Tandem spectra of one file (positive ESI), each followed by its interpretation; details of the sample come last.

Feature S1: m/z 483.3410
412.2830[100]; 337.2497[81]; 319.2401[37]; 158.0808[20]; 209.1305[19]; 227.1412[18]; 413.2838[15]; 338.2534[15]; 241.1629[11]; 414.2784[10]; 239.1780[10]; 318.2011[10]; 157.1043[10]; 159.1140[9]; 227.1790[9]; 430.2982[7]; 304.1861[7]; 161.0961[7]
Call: Level 3: C26H43NO6 | [M+NH4]+ | glycocholic acid or isomer | CC(CCC(=O)NCC(=O)O)C1CCC2C3C(O)CC4CC(O)CCC4(C)C3CC(O)C12C. Compound class: Steroids and steroid derivatives. Retention time: 5.3 min.
Peaks: 412.2830 C26H38NO3+ loss of H9NO3; 319.2401 C24H31+; 239.1780 C18H23+; 227.1790 C17H23+; 227.1412 C16H19O+; 209.1305 C16H17+; 158.0808 C7H12NO3+

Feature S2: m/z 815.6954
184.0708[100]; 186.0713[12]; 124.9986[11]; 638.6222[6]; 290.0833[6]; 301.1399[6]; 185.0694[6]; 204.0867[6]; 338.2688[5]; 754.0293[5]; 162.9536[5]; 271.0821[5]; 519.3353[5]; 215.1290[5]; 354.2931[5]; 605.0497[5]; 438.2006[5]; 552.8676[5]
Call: Fragments are those of a sphingomyelin. Mass fits SM 42:1;O2, C47H95N2O6P, as [M+H]+. Retention time: 5.6 min.
Peaks: 638.6222 C44H80NO+; 338.2688 C20H36NO3+; 185.0694 C11H9N2O+

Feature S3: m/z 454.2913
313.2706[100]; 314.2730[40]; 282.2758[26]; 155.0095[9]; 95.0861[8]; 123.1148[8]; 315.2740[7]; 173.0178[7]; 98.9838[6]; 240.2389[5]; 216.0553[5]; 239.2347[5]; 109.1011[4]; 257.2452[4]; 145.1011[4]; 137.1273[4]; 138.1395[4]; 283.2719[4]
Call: Fragments are those of a lysophosphatidylethanolamine. Mass fits LPE 16:0, C21H44NO7P, as [M+H]+. The spectrum gives chain length, not branching or attachment site. Retention time: 6.6 min.
Peaks: 313.2706 C19H37O3+; 239.2347 C16H31O+; 155.0095 C3H8O5P+; 109.1011 C8H13+; 98.9838 H4O4P+; 95.0861 C7H11+

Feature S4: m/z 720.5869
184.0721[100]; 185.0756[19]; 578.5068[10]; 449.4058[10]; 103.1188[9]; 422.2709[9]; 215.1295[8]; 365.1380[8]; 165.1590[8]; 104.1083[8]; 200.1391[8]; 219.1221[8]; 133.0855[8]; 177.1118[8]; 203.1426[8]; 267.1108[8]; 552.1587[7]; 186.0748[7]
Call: Lipid: PC O-32:0 (C40H82NO7P, [M+H]+). Retention time: 6.9 min.
Peaks: 203.1426 C14H19O+

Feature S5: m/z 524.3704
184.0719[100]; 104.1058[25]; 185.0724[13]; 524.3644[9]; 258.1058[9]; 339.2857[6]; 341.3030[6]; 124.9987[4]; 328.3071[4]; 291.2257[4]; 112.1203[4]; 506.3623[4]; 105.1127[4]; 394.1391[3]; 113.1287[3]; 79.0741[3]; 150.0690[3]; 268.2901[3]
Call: LPC 18:0, C26H54NO7P, [M+H]+; lysophosphatidylcholine by its class-specific fragments. Retention time: 7.0 min.
Peaks: 524.3644 C26H55NO7P+ (precursor); 341.3030 C21H41O3+; 339.2857 C21H39O3+; 124.9987 C2H6O4P+; 104.1058 C5H14NO+

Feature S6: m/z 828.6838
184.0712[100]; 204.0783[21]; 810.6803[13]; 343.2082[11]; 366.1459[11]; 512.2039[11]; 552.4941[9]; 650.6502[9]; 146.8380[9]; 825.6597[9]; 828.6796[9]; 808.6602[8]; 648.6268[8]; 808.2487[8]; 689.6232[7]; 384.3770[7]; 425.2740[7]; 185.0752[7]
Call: [M+H]+ of PC O-40:2, C48H94NO7P (rule-based lipid annotation). Only the total of carbons and double bonds is known. Retention time: 7.4 min.
Peaks: 828.6796 C48H95NO7P+ (precursor); 648.6268 C42H82NO3+; 552.4941 C34H66NO4+; 204.0783 C8H15NO3P+

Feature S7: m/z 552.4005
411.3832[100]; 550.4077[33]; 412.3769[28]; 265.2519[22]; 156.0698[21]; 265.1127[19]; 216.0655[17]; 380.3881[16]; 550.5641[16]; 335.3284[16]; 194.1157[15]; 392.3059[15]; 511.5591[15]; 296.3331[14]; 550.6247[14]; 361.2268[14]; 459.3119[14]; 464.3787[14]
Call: lysophosphatidylethanolamine; LPE 23:0; C28H58NO7P; [M+H]+. The spectrum gives chain length, not branching or attachment site. Retention time: 8.8 min.
Peaks: 412.3769 C25H50NO3+; 411.3832 C26H51O3+; 380.3881 C25H50NO+; 335.3284 C23H43O+; 265.2519 C18H33O+; 194.1157 C11H16NO2+

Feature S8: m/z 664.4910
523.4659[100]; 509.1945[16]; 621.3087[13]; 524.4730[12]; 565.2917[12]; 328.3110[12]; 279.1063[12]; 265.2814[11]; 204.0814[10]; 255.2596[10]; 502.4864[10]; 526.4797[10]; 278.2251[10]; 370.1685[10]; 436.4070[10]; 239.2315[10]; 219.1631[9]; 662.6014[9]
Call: Fragments are those of a phosphatidylethanolamine. Mass fits PE 30:0, C35H70NO8P, as [M+H]+. Sum composition; the individual chains are not resolved. Retention time: 9.3 min.
Peaks: 526.4797 C32H64NO4+; 204.0814 C15H10N+

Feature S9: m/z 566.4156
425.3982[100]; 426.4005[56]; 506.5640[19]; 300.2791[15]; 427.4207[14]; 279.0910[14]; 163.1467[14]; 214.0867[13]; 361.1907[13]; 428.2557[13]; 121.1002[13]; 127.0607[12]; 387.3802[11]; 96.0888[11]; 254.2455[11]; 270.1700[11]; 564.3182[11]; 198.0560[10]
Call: LPE 24:0, C29H60NO7P, [M+H]+; lysophosphatidylethanolamine by its class-specific fragments. The spectrum gives chain length, not branching or attachment site. Retention time: 9.3 min.
Peaks: 425.3982 C27H53O3+; 387.3802 C24H51O3+; 270.1700 C14H24NO4+; 254.2455 C16H32NO+; 163.1467 C12H19+; 121.1002 C9H13+

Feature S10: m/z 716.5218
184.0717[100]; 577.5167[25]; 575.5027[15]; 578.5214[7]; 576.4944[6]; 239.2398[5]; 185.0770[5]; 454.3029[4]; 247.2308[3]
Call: Composition C39H75NO8P+; not identified further. Class: Glycerophospholipids. Confidence 1.00. Retention time: 9.3 min.
Peaks: 577.5167 C37H69O4+; 576.4944 C36H66NO4+; 575.5027 C37H67O4+

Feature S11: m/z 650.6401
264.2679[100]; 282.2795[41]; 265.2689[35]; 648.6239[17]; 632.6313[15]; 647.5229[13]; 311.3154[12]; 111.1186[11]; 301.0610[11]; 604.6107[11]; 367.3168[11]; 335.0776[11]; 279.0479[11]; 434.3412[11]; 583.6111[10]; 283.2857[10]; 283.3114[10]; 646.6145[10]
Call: Fragments are those of a ceramide. Mass fits Cer 18:1;O2/24:0, C42H83NO3, as [M+H]+. Double-bond positions are not determined. Retention time: 11.5 min.
Peaks: 632.6313 C42H82NO2+ loss of H2O; 367.3168 C23H43O3+; 282.2795 C18H36NO+; 264.2679 C18H34N+

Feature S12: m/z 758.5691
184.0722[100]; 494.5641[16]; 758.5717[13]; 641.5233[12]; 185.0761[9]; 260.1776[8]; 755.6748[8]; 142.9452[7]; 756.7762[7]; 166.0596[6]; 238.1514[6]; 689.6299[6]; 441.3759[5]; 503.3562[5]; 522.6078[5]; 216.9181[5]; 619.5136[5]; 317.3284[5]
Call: Level 3: PC 34:2 | C42H80NO8P | [M+H]+. Sum composition; the individual chains are not resolved. Retention time: 12.0 min.
Peaks: 758.5717 C42H81NO8P+ (precursor); 641.5233 C38H74O5P+; 494.5641 C34H72N+

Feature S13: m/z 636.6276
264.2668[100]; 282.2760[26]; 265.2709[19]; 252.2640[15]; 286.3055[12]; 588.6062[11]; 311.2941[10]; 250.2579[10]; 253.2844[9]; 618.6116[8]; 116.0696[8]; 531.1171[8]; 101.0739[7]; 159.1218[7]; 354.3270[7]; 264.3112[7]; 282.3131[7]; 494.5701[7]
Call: Cer 18:1;O2/23:0, C41H81NO3, [M+H]+; ceramide by its class-specific fragments. Double-bond positions are not determined. Retention time: 12.9 min.
Peaks: 618.6116 C41H80NO2+ loss of H2O; 588.6062 C40H78NO+ loss of CH4O2; 311.2941 C20H39O2+; 282.3131 C19H40N+; 282.2760 C18H36NO+; 264.2668 C18H34N+; 116.0696 C5H10NO2+

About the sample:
Species: Homo sapiens
Instrument: maXis
Run details: treatment: culture in medium at set pH; clinical group: cystic fibrosis; dose: pH 6.5; material: cystic fibrosis sputum
Project: WinCF pH Experiment Dec 2015
Tags: Cystic Fibrosis
MassIVE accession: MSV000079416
